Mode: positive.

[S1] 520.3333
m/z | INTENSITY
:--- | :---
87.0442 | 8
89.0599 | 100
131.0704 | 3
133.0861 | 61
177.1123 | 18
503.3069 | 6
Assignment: Putatively undecaethylene glycol (C22H46O12, [M+NH4]+): OCCOCCOCCOCCOCCOCCOCCOCCOCCOCCOCCO. Retention 2.3 min.
Assigned peaks: m/z 87.0442 C4H7O2+ | m/z 89.0599 C4H9O2+ | m/z 131.0704 C6H11O3+ | m/z 133.0861 C6H13O3+ | m/z 177.1123 C8H17O4+ | m/z 503.3069 C22H47O12+

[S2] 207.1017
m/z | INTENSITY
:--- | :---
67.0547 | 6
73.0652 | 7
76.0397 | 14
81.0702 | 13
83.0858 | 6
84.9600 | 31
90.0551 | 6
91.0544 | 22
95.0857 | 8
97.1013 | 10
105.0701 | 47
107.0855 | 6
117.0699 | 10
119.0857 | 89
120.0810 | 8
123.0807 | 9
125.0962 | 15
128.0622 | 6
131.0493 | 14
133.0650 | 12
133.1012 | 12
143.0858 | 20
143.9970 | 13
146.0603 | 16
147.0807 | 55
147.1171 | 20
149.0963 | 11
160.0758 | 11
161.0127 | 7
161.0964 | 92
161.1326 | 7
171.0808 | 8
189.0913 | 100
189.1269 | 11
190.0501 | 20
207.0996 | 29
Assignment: The ion is C12H15O3+. Retention 2.4 min.
Assigned peaks: m/z 67.0547 C5H7+ | m/z 73.0652 C4H9O+ | m/z 81.0702 C6H9+ | m/z 83.0858 C6H11+ | m/z 91.0544 C7H7+ | m/z 95.0857 C7H11+ | m/z 105.0701 C8H9+ | m/z 107.0855 C8H11+ | m/z 117.0699 C9H9+ | m/z 119.0857 C9H11+ | m/z 123.0807 C8H11O+ | m/z 125.0962 C8H13O+ | m/z 131.0493 C9H7O+ | m/z 133.0650 C9H9O+ | m/z 133.1012 C10H13+ | m/z 143.0858 C11H11+ | m/z 147.0807 C10H11O+ | m/z 149.0963 C10H13O+ | m/z 161.0964 C11H13O+ | m/z 171.0808 C12H11O+ | m/z 189.0913 C12H13O2+ | m/z 207.0996 C12H15O3+ (precursor)

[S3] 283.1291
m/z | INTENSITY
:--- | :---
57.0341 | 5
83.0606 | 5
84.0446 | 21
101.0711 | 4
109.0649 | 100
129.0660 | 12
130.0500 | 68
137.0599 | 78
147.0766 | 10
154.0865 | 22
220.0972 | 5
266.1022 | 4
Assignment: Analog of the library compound (CC=CC=CC(=O)NC(CCC(N)=O)C(=O)O); mass difference +42.0106, +C2H2O. Ion C13H19N2O5+, neutral C13H18N2O5. The formula is firmer than the structure. Retention 2.3 min.
Assigned peaks: m/z 57.0341 C3H5O+ | m/z 83.0606 C4H7N2+ | m/z 84.0446 C4H6NO+ | m/z 101.0711 C4H9N2O+ | m/z 109.0649 C7H9O+ | m/z 129.0660 C5H9N2O2+ | m/z 130.0500 C5H8NO3+ | m/z 137.0599 C8H9O2+ | m/z 147.0766 C5H11N2O3+ | m/z 154.0865 C8H12NO2+ | m/z 266.1022 C13H16NO5+

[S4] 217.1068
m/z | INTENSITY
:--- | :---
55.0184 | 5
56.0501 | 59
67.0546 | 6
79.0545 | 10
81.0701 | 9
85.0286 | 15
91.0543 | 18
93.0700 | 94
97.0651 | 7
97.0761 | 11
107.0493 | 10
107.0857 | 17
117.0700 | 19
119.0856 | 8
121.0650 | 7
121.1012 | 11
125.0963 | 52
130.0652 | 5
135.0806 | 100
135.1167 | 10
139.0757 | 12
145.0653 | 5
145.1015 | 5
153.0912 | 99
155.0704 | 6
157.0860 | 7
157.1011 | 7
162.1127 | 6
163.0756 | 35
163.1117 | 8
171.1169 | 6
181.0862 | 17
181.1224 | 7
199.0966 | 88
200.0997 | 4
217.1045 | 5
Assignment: Likely formula C10H16O5 ([M+H]+, ion C10H17O5+). Retention 2.3 min.
Assigned peaks: m/z 55.0184 C3H3O+ | m/z 67.0546 C5H7+ | m/z 79.0545 C6H7+ | m/z 81.0701 C6H9+ | m/z 85.0286 C4H5O2+ | m/z 91.0543 C7H7+ | m/z 93.0700 C7H9+ | m/z 97.0651 C6H9O+ | m/z 107.0493 C7H7O+ | m/z 107.0857 C8H11+ | m/z 117.0700 C9H9+ | m/z 119.0856 C9H11+ | m/z 121.0650 C8H9O+ | m/z 121.1012 C9H13+ | m/z 125.0963 C8H13O+ | m/z 135.0806 C9H11O+ | m/z 139.0757 C8H11O2+ | m/z 145.0653 C10H9O+ | m/z 153.0912 C9H13O2+ | m/z 155.0704 C8H11O3+ | m/z 157.0860 C8H13O3+ | m/z 163.0756 C10H11O2+ | m/z 181.0862 C10H13O3+ | m/z 199.0966 C10H15O4+

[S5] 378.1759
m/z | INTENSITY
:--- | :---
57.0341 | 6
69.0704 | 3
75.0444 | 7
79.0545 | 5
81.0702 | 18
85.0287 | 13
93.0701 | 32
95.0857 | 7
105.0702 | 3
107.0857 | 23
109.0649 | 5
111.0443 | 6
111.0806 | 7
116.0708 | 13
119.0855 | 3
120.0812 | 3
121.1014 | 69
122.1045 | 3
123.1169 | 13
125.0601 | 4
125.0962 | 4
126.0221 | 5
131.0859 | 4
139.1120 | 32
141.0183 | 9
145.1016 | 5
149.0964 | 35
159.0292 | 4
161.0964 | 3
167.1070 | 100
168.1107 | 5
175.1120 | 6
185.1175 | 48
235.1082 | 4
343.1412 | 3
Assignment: The ion is C16H28NO9+. Retention 2.3 min.
Assigned peaks: m/z 57.0341 C3H5O+ | m/z 75.0444 C3H7O2+ | m/z 79.0545 C6H7+ | m/z 81.0702 C6H9+ | m/z 85.0287 C4H5O2+ | m/z 93.0701 C7H9+ | m/z 95.0857 C7H11+ | m/z 107.0857 C8H11+ | m/z 109.0649 C7H9O+ | m/z 111.0443 C6H7O2+ | m/z 111.0806 C7H11O+ | m/z 121.1014 C9H13+ | m/z 123.1169 C9H15+ | m/z 125.0601 C7H9O2+ | m/z 125.0962 C8H13O+ | m/z 131.0859 C10H11+ | m/z 139.1120 C9H15O+ | m/z 141.0183 C6H5O4+ | m/z 145.1016 C11H13+ | m/z 149.0964 C10H13O+ | m/z 167.1070 C10H15O2+ | m/z 175.1120 C12H15O+ | m/z 185.1175 C10H17O3+

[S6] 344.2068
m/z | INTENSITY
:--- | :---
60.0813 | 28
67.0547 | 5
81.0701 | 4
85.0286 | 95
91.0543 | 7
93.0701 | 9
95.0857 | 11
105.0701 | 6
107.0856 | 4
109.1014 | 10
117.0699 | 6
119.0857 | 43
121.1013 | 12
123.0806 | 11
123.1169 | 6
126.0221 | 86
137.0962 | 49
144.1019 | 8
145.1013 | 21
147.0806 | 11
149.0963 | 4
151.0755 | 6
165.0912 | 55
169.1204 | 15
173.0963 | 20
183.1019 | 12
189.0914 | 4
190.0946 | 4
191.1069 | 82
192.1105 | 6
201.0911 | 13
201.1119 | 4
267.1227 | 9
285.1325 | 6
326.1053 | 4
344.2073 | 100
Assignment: Level 3: CAR 10:2;O2 | C17H29NO6 | [M+H]+. Retention 2.4 min.
Assigned peaks: m/z 60.0813 C3H10N+ | m/z 67.0547 C5H7+ | m/z 81.0701 C6H9+ | m/z 85.0286 C4H5O2+ | m/z 91.0543 C7H7+ | m/z 93.0701 C7H9+ | m/z 95.0857 C7H11+ | m/z 105.0701 C8H9+ | m/z 109.1014 C8H13+ | m/z 117.0699 C9H9+ | m/z 119.0857 C9H11+ | m/z 121.1013 C9H13+ | m/z 123.0806 C8H11O+ | m/z 123.1169 C9H15+ | m/z 137.0962 C9H13O+ | m/z 144.1019 C7H14NO2+ | m/z 145.1013 C11H13+ | m/z 147.0806 C10H11O+ | m/z 149.0963 C10H13O+ | m/z 151.0755 C9H11O2+ | m/z 165.0912 C10H13O2+ | m/z 173.0963 C12H13O+ | m/z 183.1019 C10H15O3+ | m/z 201.1119 C10H17O4+ | m/z 267.1227 C14H19O5+ | m/z 285.1325 C14H21O6+ | m/z 344.2073 C17H30NO6+ (precursor)

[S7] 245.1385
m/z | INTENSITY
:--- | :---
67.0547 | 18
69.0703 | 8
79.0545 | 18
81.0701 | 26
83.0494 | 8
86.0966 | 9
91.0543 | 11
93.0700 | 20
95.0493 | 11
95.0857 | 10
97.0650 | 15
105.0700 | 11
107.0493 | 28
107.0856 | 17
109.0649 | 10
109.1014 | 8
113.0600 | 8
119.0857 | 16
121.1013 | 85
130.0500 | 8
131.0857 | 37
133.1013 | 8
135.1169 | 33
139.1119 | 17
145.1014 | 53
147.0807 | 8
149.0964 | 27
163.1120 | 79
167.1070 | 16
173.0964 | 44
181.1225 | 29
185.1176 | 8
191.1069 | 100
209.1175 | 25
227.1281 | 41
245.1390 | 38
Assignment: Likely formula C12H20O5 ([M+H]+, ion C12H21O5+). Retention 2.4 min.
Assigned peaks: m/z 67.0547 C5H7+ | m/z 69.0703 C5H9+ | m/z 79.0545 C6H7+ | m/z 81.0701 C6H9+ | m/z 83.0494 C5H7O+ | m/z 91.0543 C7H7+ | m/z 93.0700 C7H9+ | m/z 95.0493 C6H7O+ | m/z 95.0857 C7H11+ | m/z 97.0650 C6H9O+ | m/z 105.0700 C8H9+ | m/z 107.0493 C7H7O+ | m/z 107.0856 C8H11+ | m/z 109.0649 C7H9O+ | m/z 109.1014 C8H13+ | m/z 113.0600 C6H9O2+ | m/z 119.0857 C9H11+ | m/z 121.1013 C9H13+ | m/z 131.0857 C10H11+ | m/z 133.1013 C10H13+ | m/z 135.1169 C10H15+ | m/z 139.1119 C9H15O+ | m/z 145.1014 C11H13+ | m/z 147.0807 C10H11O+ | m/z 149.0964 C10H13O+ | m/z 163.1120 C11H15O+ | m/z 167.1070 C10H15O2+ | m/z 173.0964 C12H13O+ | m/z 181.1225 C11H17O2+ | m/z 185.1176 C10H17O3+ | m/z 191.1069 C12H15O2+ | m/z 209.1175 C12H17O3+ | m/z 227.1281 C12H19O4+ | m/z 245.1390 C12H21O5+ (precursor)

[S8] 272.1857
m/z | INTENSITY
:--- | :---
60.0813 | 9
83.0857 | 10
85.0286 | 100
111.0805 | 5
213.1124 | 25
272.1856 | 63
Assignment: Fragments are those of a acylcarnitine. Mass fits CAR 7:1, C14H25NO4, as [M+H]+. Retention 2.3 min.
Assigned peaks: m/z 60.0813 C3H10N+ | m/z 83.0857 C6H11+ | m/z 85.0286 C4H5O2+ | m/z 111.0805 C7H11O+ | m/z 213.1124 C11H17O4+ | m/z 272.1856 C14H26NO4+ (precursor)

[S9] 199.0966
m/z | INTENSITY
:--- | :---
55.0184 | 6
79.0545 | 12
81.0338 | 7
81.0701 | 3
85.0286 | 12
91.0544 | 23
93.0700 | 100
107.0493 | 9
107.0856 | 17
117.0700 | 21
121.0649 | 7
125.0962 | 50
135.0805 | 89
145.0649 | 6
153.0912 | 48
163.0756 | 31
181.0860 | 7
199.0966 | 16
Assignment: The ion is C10H15O4+. Co-elutes with S4, which gives this ion as a fragment: possibly formed in the source. Retention 2.3 min.
Assigned peaks: m/z 55.0184 C3H3O+ | m/z 79.0545 C6H7+ | m/z 81.0338 C5H5O+ | m/z 85.0286 C4H5O2+ | m/z 91.0544 C7H7+ | m/z 93.0700 C7H9+ | m/z 107.0493 C7H7O+ | m/z 107.0856 C8H11+ | m/z 117.0700 C9H9+ | m/z 121.0649 C8H9O+ | m/z 125.0962 C8H13O+ | m/z 135.0805 C9H11O+ | m/z 145.0649 C10H9O+ | m/z 153.0912 C9H13O2+ | m/z 163.0756 C10H11O2+ | m/z 181.0860 C10H13O3+ | m/z 199.0966 C10H15O4+ (precursor)

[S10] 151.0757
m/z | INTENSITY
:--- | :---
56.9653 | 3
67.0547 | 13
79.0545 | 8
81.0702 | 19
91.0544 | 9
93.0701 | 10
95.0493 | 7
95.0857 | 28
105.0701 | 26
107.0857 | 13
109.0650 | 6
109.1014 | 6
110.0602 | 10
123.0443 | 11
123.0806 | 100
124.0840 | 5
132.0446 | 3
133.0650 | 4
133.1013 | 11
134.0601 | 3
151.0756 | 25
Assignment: The ion is C9H11O2+. May be an in-source fragment. Retention 2.4 min.
Assigned peaks: m/z 67.0547 C5H7+ | m/z 79.0545 C6H7+ | m/z 81.0702 C6H9+ | m/z 91.0544 C7H7+ | m/z 93.0701 C7H9+ | m/z 95.0493 C6H7O+ | m/z 95.0857 C7H11+ | m/z 105.0701 C8H9+ | m/z 107.0857 C8H11+ | m/z 109.0650 C7H9O+ | m/z 123.0443 C7H7O2+ | m/z 123.0806 C8H11O+ | m/z 133.0650 C9H9O+ | m/z 151.0756 C9H11O2+ (precursor)

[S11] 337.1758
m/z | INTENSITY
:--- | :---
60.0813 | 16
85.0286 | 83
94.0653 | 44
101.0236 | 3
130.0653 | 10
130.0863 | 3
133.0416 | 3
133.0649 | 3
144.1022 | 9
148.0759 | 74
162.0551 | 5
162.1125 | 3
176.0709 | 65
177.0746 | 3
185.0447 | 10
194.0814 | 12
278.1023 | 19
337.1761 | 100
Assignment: Likely formula C17H24N2O5 ([M+H]+, ion C17H25N2O5+). Retention 2.3 min.
Assigned peaks: m/z 60.0813 C3H10N+ | m/z 85.0286 C4H5O2+ | m/z 94.0653 C6H8N+ | m/z 130.0653 C9H8N+ | m/z 133.0649 C9H9O+ | m/z 144.1022 C7H14NO2+ | m/z 148.0759 C9H10NO+ | m/z 162.0551 C9H8NO2+ | m/z 176.0709 C10H10NO2+ | m/z 185.0447 C8H9O5+ | m/z 194.0814 C10H12NO3+ | m/z 278.1023 C14H16NO5+ | m/z 337.1761 C17H25N2O5+ (precursor)
Candidates for C17H24N2O5 [M+H]+, with the chance of each: C[N+](C)(C)CC(CC(=O)[O-])OC(=O)CCC(=O)Nc1ccccc1 (in silico), p=0.22 | not listed, p=0.78

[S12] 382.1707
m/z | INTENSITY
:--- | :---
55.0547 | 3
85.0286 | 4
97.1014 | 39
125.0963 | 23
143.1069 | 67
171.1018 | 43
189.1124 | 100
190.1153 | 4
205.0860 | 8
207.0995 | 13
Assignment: Likely formula C15H24O10 ([M+NH4]+, ion C15H28NO10+). Retention 2.3 min.
Assigned peaks: m/z 97.1014 C7H13+ | m/z 125.0963 C8H13O+ | m/z 143.1069 C8H15O2+ | m/z 171.1018 C9H15O3+ | m/z 189.1124 C9H17O4+ | m/z 205.0860 C12H13O3+

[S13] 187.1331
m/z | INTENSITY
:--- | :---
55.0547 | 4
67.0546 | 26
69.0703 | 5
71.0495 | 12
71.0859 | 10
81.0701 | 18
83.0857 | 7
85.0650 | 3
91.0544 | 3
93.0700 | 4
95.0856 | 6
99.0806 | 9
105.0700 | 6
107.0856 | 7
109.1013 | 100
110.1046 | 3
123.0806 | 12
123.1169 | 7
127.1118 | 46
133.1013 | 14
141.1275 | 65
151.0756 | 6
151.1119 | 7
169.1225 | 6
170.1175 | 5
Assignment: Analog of 3-hydroxy-8-undecenoic acid (CCC=CCCCCC(O)CC(=O)O); mass difference -14.0157, -CH2. That gives C10H18O3 ([M+H]+). The scaffold is a hypothesis. Retention 2.4 min.
Assigned peaks: m/z 55.0547 C4H7+ | m/z 67.0546 C5H7+ | m/z 69.0703 C5H9+ | m/z 71.0495 C4H7O+ | m/z 71.0859 C5H11+ | m/z 81.0701 C6H9+ | m/z 83.0857 C6H11+ | m/z 85.0650 C5H9O+ | m/z 91.0544 C7H7+ | m/z 93.0700 C7H9+ | m/z 95.0856 C7H11+ | m/z 105.0700 C8H9+ | m/z 107.0856 C8H11+ | m/z 109.1013 C8H13+ | m/z 123.0806 C8H11O+ | m/z 123.1169 C9H15+ | m/z 127.1118 C8H15O+ | m/z 133.1013 C10H13+ | m/z 141.1275 C9H17O+ | m/z 151.1119 C10H15O+ | m/z 169.1225 C10H17O2+

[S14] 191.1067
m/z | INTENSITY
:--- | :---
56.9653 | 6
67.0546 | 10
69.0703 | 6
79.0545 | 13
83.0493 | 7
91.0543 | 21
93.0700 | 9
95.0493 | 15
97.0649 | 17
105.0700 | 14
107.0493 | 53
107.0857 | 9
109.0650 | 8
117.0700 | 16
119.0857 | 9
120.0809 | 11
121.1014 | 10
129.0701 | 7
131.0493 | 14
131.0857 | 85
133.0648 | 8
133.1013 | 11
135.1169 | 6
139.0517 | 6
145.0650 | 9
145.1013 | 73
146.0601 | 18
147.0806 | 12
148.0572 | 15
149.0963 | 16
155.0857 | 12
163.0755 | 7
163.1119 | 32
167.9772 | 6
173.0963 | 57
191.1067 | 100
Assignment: Precursor ion composition C12H15O2+; no structure assigned. Retention 2.3 min.
Assigned peaks: m/z 67.0546 C5H7+ | m/z 69.0703 C5H9+ | m/z 79.0545 C6H7+ | m/z 83.0493 C5H7O+ | m/z 91.0543 C7H7+ | m/z 93.0700 C7H9+ | m/z 95.0493 C6H7O+ | m/z 97.0649 C6H9O+ | m/z 105.0700 C8H9+ | m/z 107.0493 C7H7O+ | m/z 107.0857 C8H11+ | m/z 109.0650 C7H9O+ | m/z 117.0700 C9H9+ | m/z 119.0857 C9H11+ | m/z 121.1014 C9H13+ | m/z 129.0701 C10H9+ | m/z 131.0493 C9H7O+ | m/z 131.0857 C10H11+ | m/z 133.0648 C9H9O+ | m/z 133.1013 C10H13+ | m/z 135.1169 C10H15+ | m/z 145.0650 C10H9O+ | m/z 145.1013 C11H13+ | m/z 147.0806 C10H11O+ | m/z 149.0963 C10H13O+ | m/z 155.0857 C12H11+ | m/z 163.0755 C10H11O2+ | m/z 163.1119 C11H15O+ | m/z 173.0963 C12H13O+ | m/z 191.1067 C12H15O2+ (precursor)

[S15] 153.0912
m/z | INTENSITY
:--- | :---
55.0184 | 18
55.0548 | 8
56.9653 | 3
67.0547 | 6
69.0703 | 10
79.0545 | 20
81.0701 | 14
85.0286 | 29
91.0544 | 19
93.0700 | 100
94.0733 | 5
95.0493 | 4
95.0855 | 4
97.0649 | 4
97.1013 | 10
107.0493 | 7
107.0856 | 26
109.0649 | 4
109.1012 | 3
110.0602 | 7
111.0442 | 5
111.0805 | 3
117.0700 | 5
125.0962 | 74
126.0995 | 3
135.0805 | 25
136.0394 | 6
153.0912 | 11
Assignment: The ion is C9H13O2+. Retention 2.3 min.
Assigned peaks: m/z 55.0184 C3H3O+ | m/z 55.0548 C4H7+ | m/z 67.0547 C5H7+ | m/z 69.0703 C5H9+ | m/z 79.0545 C6H7+ | m/z 81.0701 C6H9+ | m/z 85.0286 C4H5O2+ | m/z 91.0544 C7H7+ | m/z 93.0700 C7H9+ | m/z 95.0493 C6H7O+ | m/z 97.1013 C7H13+ | m/z 107.0493 C7H7O+ | m/z 107.0856 C8H11+ | m/z 109.0649 C7H9O+ | m/z 111.0442 C6H7O2+ | m/z 117.0700 C9H9+ | m/z 125.0962 C8H13O+ | m/z 135.0805 C9H11O+ | m/z 153.0912 C9H13O2+ (precursor)

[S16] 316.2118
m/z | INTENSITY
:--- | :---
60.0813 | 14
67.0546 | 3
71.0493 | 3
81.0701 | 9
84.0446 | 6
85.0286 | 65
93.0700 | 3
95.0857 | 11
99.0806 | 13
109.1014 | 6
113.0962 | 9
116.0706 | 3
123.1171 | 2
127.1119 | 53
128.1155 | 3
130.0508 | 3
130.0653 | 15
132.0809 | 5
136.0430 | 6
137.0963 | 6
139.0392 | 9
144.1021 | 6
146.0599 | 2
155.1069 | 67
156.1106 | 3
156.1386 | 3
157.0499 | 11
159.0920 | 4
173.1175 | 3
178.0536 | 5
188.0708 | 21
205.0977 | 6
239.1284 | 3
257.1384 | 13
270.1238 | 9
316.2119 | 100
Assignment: Fragments are those of a acylcarnitine. Mass fits CAR 9:1;O, C16H29NO5, as [M+H]+. Only the carbons, unsaturation and extra oxygens of the chain are known. Retention 2.4 min.
Assigned peaks: m/z 60.0813 C3H10N+ | m/z 71.0493 C4H7O+ | m/z 81.0701 C6H9+ | m/z 84.0446 C4H6NO+ | m/z 85.0286 C4H5O2+ | m/z 93.0700 C7H9+ | m/z 95.0857 C7H11+ | m/z 99.0806 C6H11O+ | m/z 109.1014 C8H13+ | m/z 113.0962 C7H13O+ | m/z 116.0706 C5H10NO2+ | m/z 127.1119 C8H15O+ | m/z 130.0653 C9H8N+ | m/z 132.0809 C9H10N+ | m/z 137.0963 C9H13O+ | m/z 139.0392 C7H7O3+ | m/z 144.1021 C7H14NO2+ | m/z 155.1069 C9H15O2+ | m/z 156.1386 C9H18NO+ | m/z 157.0499 C7H9O4+ | m/z 173.1175 C9H17O3+ | m/z 239.1284 C13H19O4+ | m/z 257.1384 C13H21O5+ | m/z 316.2119 C16H30NO5+ (precursor)

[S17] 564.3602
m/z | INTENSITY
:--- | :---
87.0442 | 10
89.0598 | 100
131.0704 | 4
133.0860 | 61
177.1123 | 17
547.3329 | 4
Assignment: [M+NH4]+, C24H50O13, C(COCCOCCOCCOCCOCCOCCOCCO)OCCOCCOCCOCCO, dodecaethylene glycol [level 2]. Retention 2.4 min.
Assigned peaks: m/z 87.0442 C4H7O2+ | m/z 89.0598 C4H9O2+ | m/z 131.0704 C6H11O3+ | m/z 133.0860 C6H13O3+ | m/z 177.1123 C8H17O4+ | m/z 547.3329 C24H51O13+

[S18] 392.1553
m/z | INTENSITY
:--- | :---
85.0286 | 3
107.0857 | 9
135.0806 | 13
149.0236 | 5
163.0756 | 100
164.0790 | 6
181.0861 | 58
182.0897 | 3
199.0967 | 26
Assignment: Likely formula C16H22O10 ([M+NH4]+, ion C16H26NO10+). Retention 2.4 min.
Assigned peaks: m/z 107.0857 C8H11+ | m/z 135.0806 C9H11O+ | m/z 149.0236 C8H5O3+ | m/z 163.0756 C10H11O2+ | m/z 181.0861 C10H13O3+ | m/z 199.0967 C10H15O4+
Candidates for C16H22O10 [M+NH4]+, with the chance of each: CC(=CC1C(C(=O)OC2OC(C(=O)O)C(O)C(O)C2O)C1(C)C)C(=O)O, p=0.13 | not listed, p=0.87

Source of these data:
Organism or sample type: Homo sapiens
MS platform: Q Exactive
Study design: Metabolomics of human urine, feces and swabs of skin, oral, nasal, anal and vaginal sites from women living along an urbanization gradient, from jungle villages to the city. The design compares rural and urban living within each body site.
Sample metadata: method: C18 positive ESI, Q Exactive; extract: methanol; clinical group: healthy; material: urine
Project: Amerindians UrbanizationGradient
